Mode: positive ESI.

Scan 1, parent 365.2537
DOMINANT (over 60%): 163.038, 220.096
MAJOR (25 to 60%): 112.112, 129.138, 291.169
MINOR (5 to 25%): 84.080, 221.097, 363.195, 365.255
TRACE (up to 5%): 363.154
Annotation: C19H33N4O3+; most likely C19H32N4O3 as [M+H]+. No structure assigned. Retention 149 s.
Ranked candidates for C19H32N4O3 [M+H]+: COC(=O)c1ccc(C(=O)NCCCNCCCCNCCCN)cc1 (0.21); NCCCNCCCCNCCCNC(=O)C=Cc1ccc(O)c(O)c1 (in silico) (0.15); not listed (0.64)

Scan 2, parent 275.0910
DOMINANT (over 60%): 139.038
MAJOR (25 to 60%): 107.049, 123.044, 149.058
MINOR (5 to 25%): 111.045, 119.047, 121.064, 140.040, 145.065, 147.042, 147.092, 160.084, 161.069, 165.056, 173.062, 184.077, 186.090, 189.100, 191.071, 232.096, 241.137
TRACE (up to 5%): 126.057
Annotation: Main product ions: 139.038 C7H7O3+, 107.049 C7H7O+. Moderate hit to Afzelechin, Oc1ccc(C2Oc3cc(O)cc(O)c3CC2O)cc1; C15H14O5 as [M+H]+. The formula is firmer than the structure. Retention 150 s.

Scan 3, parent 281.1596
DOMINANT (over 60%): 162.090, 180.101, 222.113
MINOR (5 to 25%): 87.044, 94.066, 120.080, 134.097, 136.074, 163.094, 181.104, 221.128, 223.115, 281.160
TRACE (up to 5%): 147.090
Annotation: Best formula C13H20N4O3 as [M+H]+; not identified further. Retention 157 s.

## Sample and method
Organism or sample type: Solanum tuberosum
Mass spectrometer: maXis
Preparation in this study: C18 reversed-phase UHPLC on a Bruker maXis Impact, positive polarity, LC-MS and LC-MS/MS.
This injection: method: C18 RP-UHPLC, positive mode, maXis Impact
Project: Food potato 2018
Tags: Food, potato
